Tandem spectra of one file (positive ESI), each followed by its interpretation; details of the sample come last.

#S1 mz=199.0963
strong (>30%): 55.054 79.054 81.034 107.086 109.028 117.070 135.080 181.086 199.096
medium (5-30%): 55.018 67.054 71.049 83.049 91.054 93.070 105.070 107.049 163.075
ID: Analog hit: 3-(5,6-dihydroxyheptyl)-4-methyl-2H-furan-5-one | CC1=C(CCCCC(O)C(C)O)COC1=O | [M+H]+ | delta -30.0470 | -C2H6. Likely C10H14O4, observed as [M+H]+. The link is tentative. RT = 63 s.
Peaks: 55.018 = C3H3O+; 55.054 = C4H7+; 67.054 = C5H7+; 71.049 = C4H7O+; 79.054 = C6H7+; 83.049 = C5H7O+; 91.054 = C7H7+; 93.070 = C7H9+; 105.070 = C8H9+ (C2H6O4 lost); 107.049 = C7H7O+ (C3H8O3 lost); 107.086 = C8H11+ (C2H4O4 lost); 109.028 = C6H5O2+ (C4H10O2 lost); 117.070 = C9H9+ (CH6O4 lost); 135.080 = C9H11O+ (CH2O2 + H2O lost); 163.075 = C10H11O2+ (2 H2O lost); 181.086 = C10H13O3+ (H2O lost); 199.096 = precursor

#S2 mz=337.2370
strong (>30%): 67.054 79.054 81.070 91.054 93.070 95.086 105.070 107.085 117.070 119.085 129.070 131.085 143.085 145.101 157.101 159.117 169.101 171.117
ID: The ion is C20H33O4+. RT = 148 s.
Peaks: 67.054 = C5H7+; 79.054 = C6H7+; 81.070 = C6H9+; 91.054 = C7H7+; 93.070 = C7H9+; 95.086 = C7H11+; 105.070 = C8H9+; 107.085 = C8H11+; 117.070 = C9H9+; 119.085 = C9H11+; 129.070 = C10H9+; 131.085 = C10H11+; 143.085 = C11H11+; 145.101 = C11H13+; 157.101 = C12H13+; 159.117 = C12H15+; 169.101 = C13H13+; 171.117 = C13H15+

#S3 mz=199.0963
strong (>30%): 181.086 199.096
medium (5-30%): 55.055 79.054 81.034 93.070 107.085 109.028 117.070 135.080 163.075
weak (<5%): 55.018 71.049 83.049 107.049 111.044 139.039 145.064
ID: Ion C10H15O4+, likely [M+H]+ of C10H14O4; structure open. RT = 64 s.
Peaks: 55.018 = C3H3O+; 55.055 = C4H7+; 71.049 = C4H7O+; 79.054 = C6H7+; 81.034 = C5H5O+; 83.049 = C5H7O+; 93.070 = C7H9+; 107.049 = C7H7O+ (C3H8O3 lost); 107.085 = C8H11+ (C2H4O4 lost); 109.028 = C6H5O2+ (C4H10O2 lost); 111.044 = C6H7O2+ (C4H8O2 lost); 117.070 = C9H9+ (CH6O4 lost); 135.080 = C9H11O+ (CH2O2 + H2O lost); 139.039 = C7H7O3+ (C3H8O lost); 145.064 = C10H9O+ (3 H2O lost); 163.075 = C10H11O2+ (2 H2O lost); 181.086 = C10H13O3+ (H2O lost); 199.096 = precursor

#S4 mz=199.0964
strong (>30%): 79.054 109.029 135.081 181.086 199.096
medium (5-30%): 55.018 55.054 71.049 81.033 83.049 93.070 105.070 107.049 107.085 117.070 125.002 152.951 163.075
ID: Ion C10H15O4+, likely [M+H]+ of C10H14O4; structure open. RT = 67 s.
Peaks: 55.018 = C3H3O+; 55.054 = C4H7+; 71.049 = C4H7O+; 79.054 = C6H7+; 81.033 = C5H5O+; 83.049 = C5H7O+; 93.070 = C7H9+; 105.070 = C8H9+ (C2H6O4 lost); 107.049 = C7H7O+ (C3H8O3 lost); 107.085 = C8H11+ (C2H4O4 lost); 109.029 = C6H5O2+ (C4H10O2 lost); 117.070 = C9H9+ (CH6O4 lost); 135.081 = C9H11O+ (CH2O2 + H2O lost); 163.075 = C10H11O2+ (2 H2O lost); 181.086 = C10H13O3+ (H2O lost); 199.096 = precursor

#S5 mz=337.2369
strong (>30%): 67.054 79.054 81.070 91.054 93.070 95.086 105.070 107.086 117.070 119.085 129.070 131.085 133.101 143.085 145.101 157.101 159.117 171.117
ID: The ion is C20H33O4+. RT = 149 s.
Peaks: 67.054 = C5H7+; 79.054 = C6H7+; 81.070 = C6H9+; 91.054 = C7H7+; 93.070 = C7H9+; 95.086 = C7H11+; 105.070 = C8H9+; 107.086 = C8H11+; 117.070 = C9H9+; 119.085 = C9H11+; 129.070 = C10H9+; 131.085 = C10H11+; 133.101 = C10H13+; 143.085 = C11H11+; 145.101 = C11H13+; 157.101 = C12H13+; 159.117 = C12H15+; 171.117 = C13H15+

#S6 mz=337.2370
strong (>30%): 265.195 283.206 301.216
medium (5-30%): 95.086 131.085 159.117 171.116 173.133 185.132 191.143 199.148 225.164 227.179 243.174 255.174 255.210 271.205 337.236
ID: Ion C20H33O4+, likely [M+H]+ of C20H32O4; structure open. RT = 149 s.
Peaks: 95.086 = C7H11+; 131.085 = C10H11+; 159.117 = C12H15+; 171.116 = C13H15+; 173.133 = C13H17+; 185.132 = C14H17+; 191.143 = C13H19O+; 225.164 = C17H21+; 227.179 = C17H23+; 243.174 = C17H23O+ (C3H10O3 lost); 255.174 = C18H23O+ (C2H10O3 lost); 255.210 = C19H27+ (CH6O4 lost); 265.195 = C20H25+ (H8O4 lost); 271.205 = C19H27O+ (CH6O3 lost); 283.206 = C20H27O+ (3 H2O lost); 301.216 = C20H29O2+ (2 H2O lost); 337.236 = precursor

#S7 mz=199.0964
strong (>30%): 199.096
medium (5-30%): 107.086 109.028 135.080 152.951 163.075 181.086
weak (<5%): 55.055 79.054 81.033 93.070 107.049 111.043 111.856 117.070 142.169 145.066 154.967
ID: Ion C10H15O4+, likely [M+H]+ of C10H14O4; structure open. RT = 66 s.
Peaks: 55.055 = C4H7+; 79.054 = C6H7+; 81.033 = C5H5O+; 93.070 = C7H9+; 107.049 = C7H7O+ (C3H8O3 lost); 107.086 = C8H11+ (C2H4O4 lost); 109.028 = C6H5O2+ (C4H10O2 lost); 111.043 = C6H7O2+ (C4H8O2 lost); 117.070 = C9H9+ (CH6O4 lost); 135.080 = C9H11O+ (CH2O2 + H2O lost); 163.075 = C10H11O2+ (2 H2O lost); 181.086 = C10H13O3+ (H2O lost); 199.096 = precursor

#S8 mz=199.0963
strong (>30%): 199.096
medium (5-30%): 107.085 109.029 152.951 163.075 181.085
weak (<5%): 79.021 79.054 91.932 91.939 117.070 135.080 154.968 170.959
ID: Ion C10H15O4+, likely [M+H]+ of C10H14O4; structure open. RT = 67 s.
Peaks: 79.054 = C6H7+; 107.085 = C8H11+ (C2H4O4 lost); 109.029 = C6H5O2+ (C4H10O2 lost); 117.070 = C9H9+ (CH6O4 lost); 135.080 = C9H11O+ (CH2O2 + H2O lost); 163.075 = C10H11O2+ (2 H2O lost); 181.085 = C10H13O3+ (H2O lost); 199.096 = precursor

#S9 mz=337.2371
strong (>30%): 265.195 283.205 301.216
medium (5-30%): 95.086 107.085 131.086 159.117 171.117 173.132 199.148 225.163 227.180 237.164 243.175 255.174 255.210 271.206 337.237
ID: Ion C20H33O4+, likely [M+H]+ of C20H32O4; structure open. RT = 146 s.
Peaks: 95.086 = C7H11+; 107.085 = C8H11+; 131.086 = C10H11+; 159.117 = C12H15+; 171.117 = C13H15+; 173.132 = C13H17+; 225.163 = C17H21+; 227.180 = C17H23+; 237.164 = C18H21+; 243.175 = C17H23O+ (C3H10O3 lost); 255.174 = C18H23O+ (C2H10O3 lost); 255.210 = C19H27+ (CH6O4 lost); 265.195 = C20H25+ (H8O4 lost); 271.206 = C19H27O+ (CH6O3 lost); 283.205 = C20H27O+ (3 H2O lost); 301.216 = C20H29O2+ (2 H2O lost); 337.237 = precursor

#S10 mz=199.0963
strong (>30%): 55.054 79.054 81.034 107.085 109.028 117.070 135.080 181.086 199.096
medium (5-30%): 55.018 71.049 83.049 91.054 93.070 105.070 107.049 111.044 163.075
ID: Ion C10H15O4+, likely [M+H]+ of C10H14O4; structure open. RT = 64 s.
Peaks: 55.018 = C3H3O+; 55.054 = C4H7+; 71.049 = C4H7O+; 79.054 = C6H7+; 81.034 = C5H5O+; 83.049 = C5H7O+; 91.054 = C7H7+; 93.070 = C7H9+; 105.070 = C8H9+ (C2H6O4 lost); 107.049 = C7H7O+ (C3H8O3 lost); 107.085 = C8H11+ (C2H4O4 lost); 109.028 = C6H5O2+ (C4H10O2 lost); 111.044 = C6H7O2+ (C4H8O2 lost); 117.070 = C9H9+ (CH6O4 lost); 135.080 = C9H11O+ (CH2O2 + H2O lost); 163.075 = C10H11O2+ (2 H2O lost); 181.086 = C10H13O3+ (H2O lost); 199.096 = precursor

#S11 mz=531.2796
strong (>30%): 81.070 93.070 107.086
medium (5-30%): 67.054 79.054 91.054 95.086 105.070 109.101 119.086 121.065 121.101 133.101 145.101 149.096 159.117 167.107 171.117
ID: Level 4: C26H42O11 | [M+H]+. RT = 173 s.
Peaks: 67.054 = C5H7+; 79.054 = C6H7+; 81.070 = C6H9+; 91.054 = C7H7+; 93.070 = C7H9+; 95.086 = C7H11+; 105.070 = C8H9+; 107.086 = C8H11+; 109.101 = C8H13+; 119.086 = C9H11+; 121.065 = C8H9O+; 121.101 = C9H13+; 133.101 = C10H13+; 145.101 = C11H13+; 149.096 = C10H13O+; 159.117 = C12H15+; 167.107 = C10H15O2+; 171.117 = C13H15+

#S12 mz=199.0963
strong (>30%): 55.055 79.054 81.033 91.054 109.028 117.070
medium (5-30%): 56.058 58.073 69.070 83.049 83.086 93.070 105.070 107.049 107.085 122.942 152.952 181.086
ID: Ion C10H15O4+, likely [M+H]+ of C10H14O4; structure open. RT = 67 s.
Peaks: 55.055 = C4H7+; 69.070 = C5H9+; 79.054 = C6H7+; 81.033 = C5H5O+; 83.049 = C5H7O+; 83.086 = C6H11+; 91.054 = C7H7+; 93.070 = C7H9+; 105.070 = C8H9+ (C2H6O4 lost); 107.049 = C7H7O+ (C3H8O3 lost); 107.085 = C8H11+ (C2H4O4 lost); 109.028 = C6H5O2+ (C4H10O2 lost); 117.070 = C9H9+ (CH6O4 lost); 181.086 = C10H13O3+ (H2O lost)

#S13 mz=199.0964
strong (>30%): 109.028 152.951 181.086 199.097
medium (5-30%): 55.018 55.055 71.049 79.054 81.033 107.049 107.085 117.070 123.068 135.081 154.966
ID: Ion C10H15O4+, likely [M+H]+ of C10H14O4; structure open. RT = 68 s.
Peaks: 55.018 = C3H3O+; 55.055 = C4H7+; 71.049 = C4H7O+; 79.054 = C6H7+; 81.033 = C5H5O+; 107.049 = C7H7O+ (C3H8O3 lost); 107.085 = C8H11+ (C2H4O4 lost); 109.028 = C6H5O2+ (C4H10O2 lost); 117.070 = C9H9+ (CH6O4 lost); 135.081 = C9H11O+ (CH2O2 + H2O lost); 181.086 = C10H13O3+ (H2O lost); 199.097 = precursor

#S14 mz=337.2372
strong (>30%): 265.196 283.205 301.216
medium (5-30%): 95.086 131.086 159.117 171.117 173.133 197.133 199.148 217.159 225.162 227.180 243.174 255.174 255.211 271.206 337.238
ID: Ion C20H33O4+, likely [M+H]+ of C20H32O4; structure open. RT = 145 s.
Peaks: 95.086 = C7H11+; 131.086 = C10H11+; 159.117 = C12H15+; 171.117 = C13H15+; 173.133 = C13H17+; 217.159 = C15H21O+; 227.180 = C17H23+; 243.174 = C17H23O+ (C3H10O3 lost); 255.174 = C18H23O+ (C2H10O3 lost); 255.211 = C19H27+ (CH6O4 lost); 265.196 = C20H25+ (H8O4 lost); 271.206 = C19H27O+ (CH6O3 lost); 283.205 = C20H27O+ (3 H2O lost); 301.216 = C20H29O2+ (2 H2O lost); 337.238 = precursor

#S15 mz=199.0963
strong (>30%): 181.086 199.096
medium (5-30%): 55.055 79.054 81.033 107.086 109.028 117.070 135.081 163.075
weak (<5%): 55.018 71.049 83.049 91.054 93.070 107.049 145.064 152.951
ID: Ion C10H15O4+, likely [M+H]+ of C10H14O4; structure open. RT = 65 s.
Peaks: 55.018 = C3H3O+; 55.055 = C4H7+; 71.049 = C4H7O+; 79.054 = C6H7+; 81.033 = C5H5O+; 83.049 = C5H7O+; 91.054 = C7H7+; 93.070 = C7H9+; 107.049 = C7H7O+ (C3H8O3 lost); 107.086 = C8H11+ (C2H4O4 lost); 109.028 = C6H5O2+ (C4H10O2 lost); 117.070 = C9H9+ (CH6O4 lost); 135.081 = C9H11O+ (CH2O2 + H2O lost); 145.064 = C10H9O+ (3 H2O lost); 163.075 = C10H11O2+ (2 H2O lost); 181.086 = C10H13O3+ (H2O lost); 199.096 = precursor

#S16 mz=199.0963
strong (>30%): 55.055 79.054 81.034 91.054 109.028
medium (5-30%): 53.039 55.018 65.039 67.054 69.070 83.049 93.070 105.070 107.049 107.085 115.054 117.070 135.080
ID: Ion C10H15O4+, likely [M+H]+ of C10H14O4; structure open. RT = 65 s.
Peaks: 53.039 = C4H5+; 55.018 = C3H3O+; 55.055 = C4H7+; 65.039 = C5H5+; 67.054 = C5H7+; 69.070 = C5H9+; 79.054 = C6H7+; 81.034 = C5H5O+; 83.049 = C5H7O+; 91.054 = C7H7+; 93.070 = C7H9+; 105.070 = C8H9+ (C2H6O4 lost); 107.049 = C7H7O+ (C3H8O3 lost); 107.085 = C8H11+ (C2H4O4 lost); 109.028 = C6H5O2+ (C4H10O2 lost); 115.054 = C9H7+ (CH8O4 lost); 117.070 = C9H9+ (CH6O4 lost); 135.080 = C9H11O+ (CH2O2 + H2O lost)

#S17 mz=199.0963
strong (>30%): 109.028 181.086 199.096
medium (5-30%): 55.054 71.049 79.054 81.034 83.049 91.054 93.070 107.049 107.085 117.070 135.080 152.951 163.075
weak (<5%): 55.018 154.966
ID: Ion C10H15O4+, likely [M+H]+ of C10H14O4; structure open. RT = 66 s.
Peaks: 55.018 = C3H3O+; 55.054 = C4H7+; 71.049 = C4H7O+; 79.054 = C6H7+; 81.034 = C5H5O+; 83.049 = C5H7O+; 91.054 = C7H7+; 93.070 = C7H9+; 107.049 = C7H7O+ (C3H8O3 lost); 107.085 = C8H11+ (C2H4O4 lost); 109.028 = C6H5O2+ (C4H10O2 lost); 117.070 = C9H9+ (CH6O4 lost); 135.080 = C9H11O+ (CH2O2 + H2O lost); 163.075 = C10H11O2+ (2 H2O lost); 181.086 = C10H13O3+ (H2O lost); 199.096 = precursor

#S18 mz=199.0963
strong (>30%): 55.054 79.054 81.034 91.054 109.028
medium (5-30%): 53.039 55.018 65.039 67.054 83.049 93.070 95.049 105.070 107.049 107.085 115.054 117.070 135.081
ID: Ion C10H15O4+, likely [M+H]+ of C10H14O4; structure open. RT = 63 s.
Peaks: 53.039 = C4H5+; 55.018 = C3H3O+; 55.054 = C4H7+; 65.039 = C5H5+; 67.054 = C5H7+; 79.054 = C6H7+; 81.034 = C5H5O+; 83.049 = C5H7O+; 91.054 = C7H7+; 93.070 = C7H9+; 95.049 = C6H7O+; 105.070 = C8H9+ (C2H6O4 lost); 107.049 = C7H7O+ (C3H8O3 lost); 107.085 = C8H11+ (C2H4O4 lost); 109.028 = C6H5O2+ (C4H10O2 lost); 115.054 = C9H7+ (CH8O4 lost); 117.070 = C9H9+ (CH6O4 lost); 135.081 = C9H11O+ (CH2O2 + H2O lost)

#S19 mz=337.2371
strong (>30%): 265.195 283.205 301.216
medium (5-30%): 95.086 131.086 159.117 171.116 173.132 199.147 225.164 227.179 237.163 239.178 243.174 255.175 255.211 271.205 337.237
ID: Ion C20H33O4+, likely [M+H]+ of C20H32O4; structure open. RT = 148 s.
Peaks: 95.086 = C7H11+; 131.086 = C10H11+; 159.117 = C12H15+; 171.116 = C13H15+; 173.132 = C13H17+; 225.164 = C17H21+; 227.179 = C17H23+; 237.163 = C18H21+; 243.174 = C17H23O+ (C3H10O3 lost); 255.175 = C18H23O+ (C2H10O3 lost); 255.211 = C19H27+ (CH6O4 lost); 265.195 = C20H25+ (H8O4 lost); 271.205 = C19H27O+ (CH6O3 lost); 283.205 = C20H27O+ (3 H2O lost); 301.216 = C20H29O2+ (2 H2O lost); 337.237 = precursor

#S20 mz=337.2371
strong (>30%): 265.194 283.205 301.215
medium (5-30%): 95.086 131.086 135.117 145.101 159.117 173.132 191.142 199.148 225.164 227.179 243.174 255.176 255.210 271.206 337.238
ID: Ion C20H33O4+, likely [M+H]+ of C20H32O4; structure open. RT = 151 s.
Peaks: 95.086 = C7H11+; 131.086 = C10H11+; 135.117 = C10H15+; 145.101 = C11H13+; 159.117 = C12H15+; 173.132 = C13H17+; 191.142 = C13H19O+; 225.164 = C17H21+; 227.179 = C17H23+; 243.174 = C17H23O+ (C3H10O3 lost); 255.210 = C19H27+ (CH6O4 lost); 265.194 = C20H25+ (H8O4 lost); 271.206 = C19H27O+ (CH6O3 lost); 283.205 = C20H27O+ (3 H2O lost); 301.215 = C20H29O2+ (2 H2O lost); 337.238 = precursor

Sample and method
Preparation in this study: LC-accurate mass MS/MS in positive ESI mode with a PFP column; mixtures of compound standards.
Sample: run type: standard; method: positive ESI, PFP column; material: mixture of reference compounds (metabolites and exposome chemicals)
Data set: 2022 CASMI Contest - Raw Data
Repository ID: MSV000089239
